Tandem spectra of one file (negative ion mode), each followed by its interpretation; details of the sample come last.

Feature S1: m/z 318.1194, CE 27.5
strong (>30%): 59.0138 [C2H3O2-]
medium (5-30%): 161.0455 [C6H9O5-] 119.0349 [C4H7O4-] 113.0246 [C5H5O3-] 101.0243 [C4H5O3-] 89.0245 [C3H5O3-] 71.0138 [C3H3O2-]
weak (<5%): 138.0563 [C7H8NO2-] 85.0294 [C4H5O2-]
Assignment: Ion C13H20NO8-, likely [M-H]- of C13H21NO8; structure open.

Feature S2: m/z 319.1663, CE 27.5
strong (>30%): 319.1662 [C17H23N2O4- (precursor)] 233.1658 [C14H21N2O- (loss of C3H2O3)] 171.1139 [C8H15N2O2-] 164.0716 [C9H10NO2-] 129.1035 [C6H13N2O-]
medium (5-30%): 154.0873 [C8H12NO2-] 147.0452 [C9H7O2-] 91.0554 [C7H7-] 72.0091 [C2H2NO2-] 58.0298 [C2H4NO-]
Assignment: The ion is C17H23N2O4-.

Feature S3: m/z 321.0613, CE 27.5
strong (>30%): 217.0504 [C12H9O4-] 173.0607 [C11H9O2-] 145.0659 [C10H9O-] 145.0295 [C9H5O2-]
medium (5-30%): 277.0714 187.0400 [C11H7O3-] 159.0451 [C10H7O2-] 143.0502 [C10H7O-] 130.0425 [C9H6O-•] 93.0346 [C6H5O-]
Assignment: Ion C15H13O8-, likely [M-H]- of C15H14O8; structure open.
Ranked candidates for C15H14O8 [M-H]-: O=C1CC(c2ccc(O)cc2)C2(O1)C(=O)OC1C(O)COC12O (44%); something else (56%)

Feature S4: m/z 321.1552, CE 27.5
strong (>30%): 59.0138 [C2H3O2-]
medium (5-30%): 136.0765
weak (<5%): 89.0245 [C3H5O3-] 71.0138 [C3H3O2-]
Assignment: Ion C14H25O8-, likely [M-H]- of C14H26O8; structure open.

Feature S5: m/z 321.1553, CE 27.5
strong (>30%): 59.0138 [C2H3O2-]
weak (<5%): 89.0244
Assignment: Ion C14H25O8-, likely [M-H]- of C14H26O8; structure open.

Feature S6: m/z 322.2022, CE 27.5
strong (>30%): 322.2022 [C18H28NO4- (precursor)] 130.0874 [C6H12NO2-]
medium (5-30%): 128.1082 [C7H14NO-]
weak (<5%): 131.0910
Assignment: Ion C18H28NO4-, likely [M-H]- of C18H29NO4; structure open. Class: Carboxylic acids and derivatives.
Ranked candidates for C18H29NO4 [M-H]-: JA-L-Ile, CCC=CCC1C(=O)CCC1CC(=O)NC(C(=O)O)C(C)CC (30%); CCC=CCC1C(=O)CCC1CC(=O)NC(CC(C)C)C(=O)O (13%); something else (57%)

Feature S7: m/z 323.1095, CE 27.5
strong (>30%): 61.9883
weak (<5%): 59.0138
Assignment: Ion formula probably C11H19N2O9-.

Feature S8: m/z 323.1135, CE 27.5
strong (>30%): 323.1131 [C16H19O7- (precursor)] 305.1400 247.0976 [C14H15O4- (loss of C2H4O3)] 203.1078 [C13H15O2-] 192.1031 119.0504 [C8H7O-]
medium (5-30%): 278.1400 188.0841 [C12H12O2-•] 175.1131 [C12H15O-] 59.0138 [C2H3O2-]
Assignment: Ion C16H19O7-, likely [M-H]- of C16H20O7; structure open.

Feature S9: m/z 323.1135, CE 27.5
strong (>30%): 305.1393 247.0974 203.1076 [C13H15O2-] 188.0840 [C12H12O2-•]
medium (5-30%): 323.1118 [C16H19O7- (precursor)] 261.1494 217.1599 175.1129 [C12H15O-] 119.0504 [C8H7O-] 59.0138 [C2H3O2-]
Assignment: The ion is C16H19O7-.

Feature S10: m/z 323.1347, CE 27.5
strong (>30%): 101.0608 [C5H9O2-] 59.0138 [C2H3O2-]
weak (<5%): 136.9912 113.0247 [C5H5O3-] 96.9603 74.9910 71.0139 [C3H3O2-]
Assignment: Ion C13H23O9-, likely [M+CH3COO]- of C11H20O7; structure open.

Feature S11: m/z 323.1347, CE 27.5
strong (>30%): 59.0138 [C2H3O2-]
medium (5-30%): 61.9883
weak (<5%): 89.0244 [C3H5O3-] 71.0138
Assignment: The ion is C13H23O9-.

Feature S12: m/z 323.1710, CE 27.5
strong (>30%): 59.0138 [C2H3O2-]
medium (5-30%): 103.0037 [C3H3O4-]
weak (<5%): 263.1497
Assignment: The ion is C14H27O8-.

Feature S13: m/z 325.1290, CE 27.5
strong (>30%): 239.1292 [C13H19O4- (loss of C3H2O3)] 137.0972 [C9H13O-]
medium (5-30%): 281.1396 [C15H21O5- (loss of CO2)] 261.2416 224.2749 221.1179 177.1280 90.8957 72.0120 59.0138 [C2H3O2-]
Assignment: The ion is C16H21O7-.

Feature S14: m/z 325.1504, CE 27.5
strong (>30%): 59.0138 [C2H3O2-]
medium (5-30%): 265.1293 [C11H21O7- (loss of C2H4O2)] 163.0401 [C9H7O3-] 119.0502 [C8H7O-] 111.0452 [C6H7O2-] 71.0138 [C3H3O2-] 61.9883
weak (<5%): 161.0457 101.0245 [C4H5O3-]
Assignment: The ion is C13H25O9-.

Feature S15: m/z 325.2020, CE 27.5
strong (>30%): 325.2022 [C18H29O5- (precursor)] 293.1759 [C17H25O4- (loss of CH4O)] 249.1859 [C16H25O2- (loss of C2H4O3)]
medium (5-30%): 294.1785 281.2128 [C17H29O3- (loss of CO2)] 275.1651 167.1443 [C11H19O-] 121.0296 [C7H5O2-]
weak (<5%): 207.1753 [C14H23O-] 122.0371
Assignment: Ion C18H29O5-, likely [M-H]- of C18H30O5; structure open.
Ranked candidates for C18H30O5 [M-H]-: 11-(2-methoxy-3,4-dimethyl-5-oxofuran-2-yl)undecanoic acid, COC1(CCCCCCCCCCC(=O)O)OC(=O)C(C)=C1C (19%); COC(=O)CCCCCCCCCCC1(O)OC(=O)C(C)=C1C (5%); CCC=C(C)C=CCCCC1(OC)CC(C)C(CC(=O)O)OO1 (3%); something else (73%)

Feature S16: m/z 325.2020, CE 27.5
strong (>30%): 325.2017 [C18H29O5- (precursor)] 307.1913 209.1181 [C12H17O3-]
medium (5-30%): 308.1943 227.1288 [C12H19O4- (loss of C6H10O)] 210.1218 197.1182 [C11H17O3-] 185.1181 [C10H17O3-] 127.0764 [C7H11O2-] 83.0503 [C5H7O-]
Assignment: Ion C18H29O5-, likely [M-H]- of C18H30O5; structure open.

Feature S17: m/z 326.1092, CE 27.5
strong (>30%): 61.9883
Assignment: The ion is best explained as C11H20NO10-.

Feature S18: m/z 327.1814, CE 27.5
strong (>30%): 327.1811 [C17H27O6- (precursor)] 73.0294 [C3H5O2-] 59.0138 [C2H3O2-]
medium (5-30%): 267.1599 265.1811 [C16H25O3- (loss of CH2O3)] 253.1444 [C14H21O4- (loss of C3H6O2)] 177.0193 [C9H5O4-]
weak (<5%): 309.1703 135.0450 [C8H7O2-] 121.0294 [C7H5O2-]
Assignment: The ion is C17H27O6-.

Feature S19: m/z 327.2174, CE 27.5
strong (>30%): 327.2174 [C18H31O5- (precursor)]
medium (5-30%): 229.1441 211.1337 [C12H19O3-] 171.1027 [C9H15O3-] 85.0295 [C4H5O2-]
weak (<5%): 291.1967 [C18H27O3- (loss of 2 H2O)] 221.1186 183.1387 [C11H19O2-] 137.0971 97.0660 [C6H9O-]
Assignment: FA 18:2;O3, C18H32O5, [M-H]- (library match). Only the carbons, unsaturation and extra oxygens of the chain are known. (fatty acid).

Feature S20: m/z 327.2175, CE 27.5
strong (>30%): 327.2177 [C18H31O5- (precursor)]
medium (5-30%): 309.2071 213.1129 201.1131 [C10H17O4-] 197.1184 [C11H17O3-] 185.1183 [C10H17O3-] 171.1030 [C9H15O3-] 155.1078 [C9H15O2-] 129.0922 [C7H13O2-] 59.0138 [C2H3O2-]
Assignment: The ion is C18H31O5-.

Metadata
Source given for the study: Sedum alfredii
Acquired on: Q Exactive
Study: Reference metabolome of Sedum alfredii, several tissues, redundant spectra removed
